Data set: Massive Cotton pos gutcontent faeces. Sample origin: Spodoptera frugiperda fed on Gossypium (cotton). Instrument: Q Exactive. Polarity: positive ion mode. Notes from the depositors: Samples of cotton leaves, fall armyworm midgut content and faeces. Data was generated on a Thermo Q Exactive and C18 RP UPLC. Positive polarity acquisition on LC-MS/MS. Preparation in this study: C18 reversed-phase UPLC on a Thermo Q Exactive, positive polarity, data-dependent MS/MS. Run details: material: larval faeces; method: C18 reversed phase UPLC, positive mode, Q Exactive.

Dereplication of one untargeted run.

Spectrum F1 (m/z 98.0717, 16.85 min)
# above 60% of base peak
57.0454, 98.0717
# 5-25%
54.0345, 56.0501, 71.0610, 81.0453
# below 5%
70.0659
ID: Ion formula C4H8N3+; adduct and structure open.
Peak formulas, by exact mass: 54.0345: C3H4N+ (loss of CH4N2); 56.0501: C3H6N+ (loss of CH2N2); 57.0454: C2H5N2+ (loss of C2H3N); 71.0610: C3H7N2+ (loss of HCN); 81.0453: C4H5N2+ (loss of NH3); 98.0717: C4H8N3+ (precursor)

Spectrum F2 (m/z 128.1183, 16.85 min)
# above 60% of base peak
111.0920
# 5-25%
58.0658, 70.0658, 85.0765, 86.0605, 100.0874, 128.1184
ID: Ion formula C6H14N3+; adduct and structure open.
Peak formulas, by exact mass: 58.0658: C3H8N+ (loss of C3H6N2); 70.0658: C4H8N+ (loss of C2H6N2); 85.0765: C4H9N2+ (loss of C2H5N); 100.0874: C4H10N3+ (loss of C2H4); 111.0920: C6H11N2+ (loss of NH3); 128.1184: C6H14N3+ (precursor)
Candidates for C6H13N3 [M+H]+, with the chance of each: (2-methyl-1,4,5,6-tetrahydropyrimidin-6-yl)methanamine, CC1=NCCC(CN)N1 (0.12); 3-(3-aminopropylamino)propanenitrile, N#CCCNCCCN (0.06); none of these (0.82)

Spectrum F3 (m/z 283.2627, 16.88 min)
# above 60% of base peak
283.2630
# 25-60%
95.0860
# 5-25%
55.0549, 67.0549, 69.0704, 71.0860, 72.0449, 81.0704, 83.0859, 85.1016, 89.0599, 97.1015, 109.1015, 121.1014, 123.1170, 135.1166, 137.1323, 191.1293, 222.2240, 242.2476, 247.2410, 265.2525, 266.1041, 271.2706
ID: Ion formula C18H35O2+; adduct and structure open.
Peak formulas, by exact mass: 55.0549: C4H7+; 67.0549: C5H7+; 69.0704: C5H9+; 71.0860: C5H11+; 81.0704: C6H9+; 83.0859: C6H11+; 85.1016: C6H13+; 95.0860: C7H11+; 97.1015: C7H13+; 109.1015: C8H13+; 121.1014: C9H13+; 123.1170: C9H15+; 135.1166: C10H15+; 137.1323: C10H17+; 265.2525: C18H33O+ (loss of H2O); 283.2630: C18H35O2+ (precursor)

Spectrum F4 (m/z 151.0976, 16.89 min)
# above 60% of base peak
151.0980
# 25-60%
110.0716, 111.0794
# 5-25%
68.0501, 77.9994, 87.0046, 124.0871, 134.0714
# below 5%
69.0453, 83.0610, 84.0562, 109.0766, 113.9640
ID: Ion formula C7H11N4+; adduct and structure open.
Peak formulas, by exact mass: 68.0501: C4H6N+ (loss of C3H5N3); 69.0453: C3H5N2+ (loss of C4H6N2); 83.0610: C4H7N2+ (loss of C3H4N2); 84.0562: C3H6N3+ (loss of C4H5N); 109.0766: C6H9N2+ (loss of CH2N2); 110.0716: C5H8N3+ (loss of C2H3N); 124.0871: C6H10N3+ (loss of HCN); 134.0714: C7H8N3+ (loss of NH3); 151.0980: C7H11N4+ (precursor)

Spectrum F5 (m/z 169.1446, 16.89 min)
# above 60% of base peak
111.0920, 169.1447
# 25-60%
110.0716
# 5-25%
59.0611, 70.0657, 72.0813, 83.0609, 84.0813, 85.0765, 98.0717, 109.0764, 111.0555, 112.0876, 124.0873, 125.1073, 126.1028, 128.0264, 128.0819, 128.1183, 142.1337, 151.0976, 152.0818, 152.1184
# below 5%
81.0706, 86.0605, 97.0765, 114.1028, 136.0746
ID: Ion formula C8H17N4+; adduct and structure open.
Peak formulas, by exact mass: 59.0611: C2H7N2+; 70.0657: C4H8N+ (loss of C4H9N3); 72.0813: C4H10N+ (loss of C4H7N3); 81.0706: C6H9+ (loss of C2H8N4); 83.0609: C4H7N2+ (loss of C4H10N2); 84.0813: C5H10N+ (loss of C3H7N3); 85.0765: C4H9N2+ (loss of C4H8N2); 97.0765: C5H9N2+ (loss of C3H8N2); 98.0717: C4H8N3+ (loss of C4H9N); 109.0764: C6H9N2+ (loss of C2H8N2); 110.0716: C5H8N3+ (loss of C3H9N); 111.0920: C6H11N2+ (loss of C2H6N2); 112.0876: C5H10N3+ (loss of C3H7N); 114.1028: C5H12N3+ (loss of C3H5N); 124.0873: C6H10N3+ (loss of C2H7N); 125.1073: C7H13N2+ (loss of CH4N2); 126.1028: C6H12N3+ (loss of C2H5N); 128.1183: C6H14N3+ (loss of C2H3N); 142.1337: C7H16N3+ (loss of HCN); 152.1184: C8H14N3+ (loss of NH3); 169.1447: C8H17N4+ (precursor)

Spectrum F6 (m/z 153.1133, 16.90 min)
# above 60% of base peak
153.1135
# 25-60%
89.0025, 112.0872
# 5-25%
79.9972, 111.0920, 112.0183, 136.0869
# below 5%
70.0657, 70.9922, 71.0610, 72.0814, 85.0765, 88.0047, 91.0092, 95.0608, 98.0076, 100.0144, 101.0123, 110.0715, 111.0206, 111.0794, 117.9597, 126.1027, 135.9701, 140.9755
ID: Ion formula C7H13N4+; adduct and structure open.
Peak formulas, by exact mass: 70.0657: C4H8N+ (loss of C3H5N3); 71.0610: C3H7N2+ (loss of C4H6N2); 72.0814: C4H10N+ (loss of C3H3N3); 85.0765: C4H9N2+ (loss of C3H4N2); 95.0608: C5H7N2+ (loss of C2H6N2); 110.0715: C5H8N3+ (loss of C2H5N); 111.0920: C6H11N2+ (loss of CH2N2); 112.0872: C5H10N3+ (loss of C2H3N); 126.1027: C6H12N3+ (loss of HCN); 136.0869: C7H10N3+ (loss of NH3); 153.1135: C7H13N4+ (precursor)

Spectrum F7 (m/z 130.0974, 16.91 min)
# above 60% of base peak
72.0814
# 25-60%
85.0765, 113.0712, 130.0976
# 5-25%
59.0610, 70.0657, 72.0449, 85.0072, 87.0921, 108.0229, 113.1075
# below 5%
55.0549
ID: Ion formula C5H12N3O+; adduct and structure open.
Peak formulas, by exact mass: 55.0549: C4H7+ (loss of CH5N3O); 59.0610: C2H7N2+ (loss of C3H5NO); 70.0657: C4H8N+ (loss of CH4N2O); 72.0449: C3H6NO+ (loss of C2H6N2); 72.0814: C4H10N+ (loss of CH2N2O); 85.0765: C4H9N2+ (loss of CH3NO); 87.0921: C4H11N2+ (loss of HNCO); 113.0712: C5H9N2O+ (loss of NH3); 130.0976: C5H12N3O+ (precursor)

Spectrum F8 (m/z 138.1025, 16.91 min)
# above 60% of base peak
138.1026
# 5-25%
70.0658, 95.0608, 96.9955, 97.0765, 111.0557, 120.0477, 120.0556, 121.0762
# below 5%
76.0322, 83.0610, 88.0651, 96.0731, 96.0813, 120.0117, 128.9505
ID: Ion formula C7H12N3+; adduct and structure open.
Peak formulas, by exact mass: 70.0658: C4H8N+ (loss of C3H4N2); 83.0610: C4H7N2+ (loss of C3H5N); 95.0608: C5H7N2+ (loss of C2H5N); 96.0813: C6H10N+ (loss of CH2N2); 97.0765: C5H9N2+ (loss of C2H3N); 121.0762: C7H9N2+ (loss of NH3); 138.1026: C7H12N3+ (precursor)

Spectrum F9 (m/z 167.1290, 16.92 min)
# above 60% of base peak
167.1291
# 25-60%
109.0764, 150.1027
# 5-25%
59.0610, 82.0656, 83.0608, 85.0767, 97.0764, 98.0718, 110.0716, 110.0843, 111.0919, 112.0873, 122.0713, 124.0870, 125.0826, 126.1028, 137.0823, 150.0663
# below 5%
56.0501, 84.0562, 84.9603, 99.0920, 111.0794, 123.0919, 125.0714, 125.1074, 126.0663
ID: Ion formula C8H15N4+; adduct and structure open.
Peak formulas, by exact mass: 56.0501: C3H6N+; 59.0610: C2H7N2+; 82.0656: C5H8N+ (loss of C3H7N3); 83.0608: C4H7N2+ (loss of C4H8N2); 84.0562: C3H6N3+ (loss of C5H9N); 85.0767: C4H9N2+ (loss of C4H6N2); 97.0764: C5H9N2+ (loss of C3H6N2); 98.0718: C4H8N3+ (loss of C4H7N); 99.0920: C5H11N2+ (loss of C3H4N2); 109.0764: C6H9N2+ (loss of C2H6N2); 110.0716: C5H8N3+ (loss of C3H7N); 111.0919: C6H11N2+ (loss of C2H4N2); 112.0873: C5H10N3+ (loss of C3H5N); 122.0713: C6H8N3+ (loss of C2H7N); 123.0919: C7H11N2+ (loss of CH4N2); 124.0870: C6H10N3+ (loss of C2H5N); 125.0826: C5H9N4+ (loss of C3H6); 125.1074: C7H13N2+ (loss of CH2N2); 126.1028: C6H12N3+ (loss of C2H3N); 137.0823: C6H9N4+ (loss of C2H6); 150.1027: C8H12N3+ (loss of NH3); 167.1291: C8H15N4+ (precursor)

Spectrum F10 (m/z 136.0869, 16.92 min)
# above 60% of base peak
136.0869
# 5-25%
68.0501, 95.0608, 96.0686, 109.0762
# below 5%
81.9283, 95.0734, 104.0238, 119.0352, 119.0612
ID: Ion formula C7H10N3+; adduct and structure open.
Peak formulas, by exact mass: 68.0501: C4H6N+ (loss of C3H4N2); 95.0608: C5H7N2+ (loss of C2H3N); 109.0762: C6H9N2+ (loss of HCN); 119.0612: C7H7N2+ (loss of NH3); 136.0869: C7H10N3+ (precursor)

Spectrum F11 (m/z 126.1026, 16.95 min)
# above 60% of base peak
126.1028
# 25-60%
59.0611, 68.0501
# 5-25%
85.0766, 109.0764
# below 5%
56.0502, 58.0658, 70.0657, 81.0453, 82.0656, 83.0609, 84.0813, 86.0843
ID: Ion formula C6H12N3+; adduct and structure open.
Peak formulas, by exact mass: 56.0502: C3H6N+ (loss of C3H6N2); 58.0658: C3H8N+ (loss of C3H4N2); 59.0611: C2H7N2+ (loss of C4H5N); 68.0501: C4H6N+ (loss of C2H6N2); 70.0657: C4H8N+ (loss of C2H4N2); 81.0453: C4H5N2+ (loss of C2H7N); 82.0656: C5H8N+ (loss of CH4N2); 83.0609: C4H7N2+ (loss of C2H5N); 84.0813: C5H10N+ (loss of CH2N2); 85.0766: C4H9N2+ (loss of C2H3N); 109.0764: C6H9N2+ (loss of NH3); 126.1028: C6H12N3+ (precursor)

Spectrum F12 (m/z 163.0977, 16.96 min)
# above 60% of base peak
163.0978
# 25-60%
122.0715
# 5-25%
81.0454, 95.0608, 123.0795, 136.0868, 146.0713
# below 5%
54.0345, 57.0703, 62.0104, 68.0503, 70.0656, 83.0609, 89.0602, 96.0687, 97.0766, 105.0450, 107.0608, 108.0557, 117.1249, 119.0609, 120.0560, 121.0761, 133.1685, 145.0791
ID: Ion formula C8H11N4+; adduct and structure open.
Peak formulas, by exact mass: 54.0345: C3H4N+; 57.0703: C4H9+; 68.0503: C4H6N+ (loss of C4H5N3); 70.0656: C4H8N+ (loss of C4H3N3); 81.0454: C4H5N2+ (loss of C4H6N2); 83.0609: C4H7N2+ (loss of C4H4N2); 95.0608: C5H7N2+ (loss of C3H4N2); 97.0766: C5H9N2+ (loss of C3H2N2); 105.0450: C6H5N2+ (loss of C2H6N2); 107.0608: C6H7N2+ (loss of C2H4N2); 108.0557: C5H6N3+ (loss of C3H5N); 119.0609: C7H7N2+ (loss of CH4N2); 120.0560: C6H6N3+ (loss of C2H5N); 121.0761: C7H9N2+ (loss of CH2N2); 122.0715: C6H8N3+ (loss of C2H3N); 123.0795: C6H9N3+•; 136.0868: C7H10N3+ (loss of HCN); 146.0713: C8H8N3+ (loss of NH3); 163.0978: C8H11N4+ (precursor)

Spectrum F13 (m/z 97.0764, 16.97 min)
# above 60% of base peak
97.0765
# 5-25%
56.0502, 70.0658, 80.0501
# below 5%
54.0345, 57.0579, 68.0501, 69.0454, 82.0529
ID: Ion formula C5H9N2+; adduct and structure open.
Peak formulas, by exact mass: 54.0345: C3H4N+ (loss of C2H5N); 56.0502: C3H6N+ (loss of C2H3N); 68.0501: C4H6N+ (loss of CH3N); 69.0454: C3H5N2+ (loss of C2H4); 70.0658: C4H8N+ (loss of HCN); 80.0501: C5H6N+ (loss of NH3); 97.0765: C5H9N2+ (precursor)

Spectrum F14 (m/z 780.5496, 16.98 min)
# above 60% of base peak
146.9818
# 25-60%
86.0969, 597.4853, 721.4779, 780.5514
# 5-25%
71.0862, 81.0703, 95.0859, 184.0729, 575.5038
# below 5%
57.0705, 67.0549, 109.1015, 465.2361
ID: C42H80NNaO8P+; most likely C42H80NO8P as [M+Na]+. No structure assigned. Class: Glycerophospholipids.
Peak formulas, by exact mass: 57.0705: C4H9+; 67.0549: C5H7+; 71.0862: C5H11+; 81.0703: C6H9+; 86.0969: C5H12N+; 95.0859: C7H11+; 109.1015: C8H13+; 146.9818: C2H5NaO4P+; 721.4779: C39H71NaO8P+ (loss of C3H9N); 780.5514: C42H80NNaO8P+ (precursor)

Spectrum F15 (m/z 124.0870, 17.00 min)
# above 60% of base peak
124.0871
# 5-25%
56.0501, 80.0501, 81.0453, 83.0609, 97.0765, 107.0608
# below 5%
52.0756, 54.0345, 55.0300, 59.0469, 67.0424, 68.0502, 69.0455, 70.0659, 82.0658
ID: Ion formula C6H10N3+; adduct and structure open. May be an in-source fragment.
Peak formulas, by exact mass: 54.0345: C3H4N+ (loss of C3H6N2); 55.0300: C2H3N2+ (loss of C4H7N); 56.0501: C3H6N+ (loss of C3H4N2); 68.0502: C4H6N+ (loss of C2H4N2); 69.0455: C3H5N2+ (loss of C3H5N); 70.0659: C4H8N+ (loss of C2H2N2); 80.0501: C5H6N+ (loss of CH4N2); 81.0453: C4H5N2+ (loss of C2H5N); 82.0658: C5H8N+ (loss of CH2N2); 83.0609: C4H7N2+ (loss of C2H3N); 97.0765: C5H9N2+ (loss of HCN); 107.0608: C6H7N2+ (loss of NH3); 124.0871: C6H10N3+ (precursor)

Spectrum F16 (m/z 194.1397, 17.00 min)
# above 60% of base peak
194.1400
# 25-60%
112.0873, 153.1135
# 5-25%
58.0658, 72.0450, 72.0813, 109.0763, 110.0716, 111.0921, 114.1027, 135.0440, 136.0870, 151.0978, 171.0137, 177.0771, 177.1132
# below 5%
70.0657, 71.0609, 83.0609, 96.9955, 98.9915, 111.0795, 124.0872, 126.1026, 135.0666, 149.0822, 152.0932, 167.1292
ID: Ion formula C9H16N5+; adduct and structure open.
Peak formulas, by exact mass: 58.0658: C3H8N+; 70.0657: C4H8N+; 71.0609: C3H7N2+; 72.0813: C4H10N+; 83.0609: C4H7N2+; 109.0763: C6H9N2+ (loss of C3H7N3); 110.0716: C5H8N3+ (loss of C4H8N2); 111.0921: C6H11N2+ (loss of C3H5N3); 112.0873: C5H10N3+ (loss of C4H6N2); 114.1027: C5H12N3+ (loss of C4H4N2); 124.0872: C6H10N3+ (loss of C3H6N2); 126.1026: C6H12N3+ (loss of C3H4N2); 135.0666: C6H7N4+ (loss of C3H9N); 136.0870: C7H10N3+ (loss of C2H6N2); 149.0822: C7H9N4+ (loss of C2H7N); 151.0978: C7H11N4+ (loss of C2H5N); 152.0932: C6H10N5+ (loss of C3H6); 153.1135: C7H13N4+ (loss of C2H3N); 167.1292: C8H15N4+ (loss of HCN); 194.1400: C9H16N5+ (precursor)

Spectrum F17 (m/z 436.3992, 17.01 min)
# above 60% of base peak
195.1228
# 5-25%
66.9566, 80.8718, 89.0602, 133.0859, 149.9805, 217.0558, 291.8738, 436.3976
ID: C24H54NO5+; most likely C24H50O5 as [M+NH4]+. No structure assigned. Class: Organooxygen compounds.
Peak formulas, by exact mass: 195.1228: C8H19O5+; 436.3976: C24H54NO5+ (precursor)
Candidates for C24H50O5 [M+NH4]+, with the chance of each: 2-[2-[2-(2-hexadecoxyethoxy)ethoxy]ethoxy]ethanol, CCCCCCCCCCCCCCCCOCCOCCOCCOCCO (0.51); none of these (0.49)

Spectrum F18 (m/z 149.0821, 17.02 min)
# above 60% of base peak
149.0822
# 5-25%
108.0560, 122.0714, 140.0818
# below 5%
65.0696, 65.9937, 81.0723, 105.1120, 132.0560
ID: C7H9N4+; most likely C7H8N4 as [M+H]+. No structure assigned.
Peak formulas, by exact mass: 108.0560: C5H6N3+ (loss of C2H3N); 122.0714: C6H8N3+ (loss of HCN); 132.0560: C7H6N3+ (loss of NH3); 149.0822: C7H9N4+ (precursor)
Candidates for C7H8N4 [M+H]+, with the chance of each: 3,6-dimethylpurine, Cc1ncn(C)c2ncnc1-2 (0.12); 4-methylpyrrolo[2,3-d]pyrimidin-4-amine, CC1(N)N=CN=C2N=CC=C21 (0.04); 2-methyl-5H-pyrrolo[2,3-b]pyrazin-7-amine, Cc1cnc2[nH]cc(N)c2n1 (0.03); none of these (0.81)

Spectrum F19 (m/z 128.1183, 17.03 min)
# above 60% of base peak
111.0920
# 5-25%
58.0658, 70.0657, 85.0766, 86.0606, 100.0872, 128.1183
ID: Ion formula C6H14N3+; adduct and structure open.
Peak formulas, by exact mass: 58.0658: C3H8N+ (loss of C3H6N2); 70.0657: C4H8N+ (loss of C2H6N2); 85.0766: C4H9N2+ (loss of C2H5N); 100.0872: C4H10N3+ (loss of C2H4); 111.0920: C6H11N2+ (loss of NH3); 128.1183: C6H14N3+ (precursor)

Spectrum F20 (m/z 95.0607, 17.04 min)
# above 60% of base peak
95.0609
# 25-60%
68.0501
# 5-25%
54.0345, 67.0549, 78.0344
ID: Ion formula C5H7N2+; adduct and structure open. Class: Organonitrogen compounds.
Peak formulas, by exact mass: 54.0345: C3H4N+ (loss of C2H3N); 68.0501: C4H6N+ (loss of HCN); 78.0344: C5H4N+ (loss of NH3); 95.0609: C5H7N2+ (precursor)

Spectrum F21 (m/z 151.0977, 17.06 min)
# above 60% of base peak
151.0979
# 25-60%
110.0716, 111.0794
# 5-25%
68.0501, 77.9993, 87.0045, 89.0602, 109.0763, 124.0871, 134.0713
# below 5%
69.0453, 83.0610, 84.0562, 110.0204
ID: Ion formula C7H11N4+; adduct and structure open.
Peak formulas, by exact mass: 68.0501: C4H6N+ (loss of C3H5N3); 69.0453: C3H5N2+ (loss of C4H6N2); 83.0610: C4H7N2+ (loss of C3H4N2); 84.0562: C3H6N3+ (loss of C4H5N); 109.0763: C6H9N2+ (loss of CH2N2); 110.0716: C5H8N3+ (loss of C2H3N); 124.0871: C6H10N3+ (loss of HCN); 134.0713: C7H8N3+ (loss of NH3); 151.0979: C7H11N4+ (precursor)

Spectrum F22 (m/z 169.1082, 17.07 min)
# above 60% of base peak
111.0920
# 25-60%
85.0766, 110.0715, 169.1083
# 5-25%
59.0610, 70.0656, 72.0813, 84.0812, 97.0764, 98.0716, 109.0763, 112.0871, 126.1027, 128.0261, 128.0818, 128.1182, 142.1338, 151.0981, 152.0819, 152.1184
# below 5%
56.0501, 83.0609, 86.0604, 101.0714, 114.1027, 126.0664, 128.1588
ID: Ion formula C7H13N4O+; adduct and structure open.
Peak formulas, by exact mass: 56.0501: C3H6N+; 59.0610: C2H7N2+; 70.0656: C4H8N+ (loss of C3H5N3O); 72.0813: C4H10N+ (loss of C3H3N3O); 83.0609: C4H7N2+ (loss of C3H6N2O); 84.0812: C5H10N+ (loss of C2H3N3O); 85.0766: C4H9N2+ (loss of C3H4N2O); 86.0604: C4H8NO+ (loss of C3H5N3); 97.0764: C5H9N2+ (loss of C2H4N2O); 98.0716: C4H8N3+ (loss of C3H5NO); 101.0714: C4H9N2O+ (loss of C3H4N2); 109.0763: C6H9N2+ (loss of CH4N2O); 110.0715: C5H8N3+ (loss of C2H5NO); 111.0920: C6H11N2+ (loss of CH2N2O); 112.0871: C5H10N3+ (loss of C2H3NO); 114.1027: C5H12N3+ (loss of C2HNO); 126.0664: C5H8N3O+ (loss of C2H5N); 126.1027: C6H12N3+ (loss of HNCO); 128.0818: C5H10N3O+ (loss of C2H3N); 151.0981: C7H11N4+ (loss of H2O); 152.0819: C7H10N3O+ (loss of NH3); 169.1083: C7H13N4O+ (precursor)
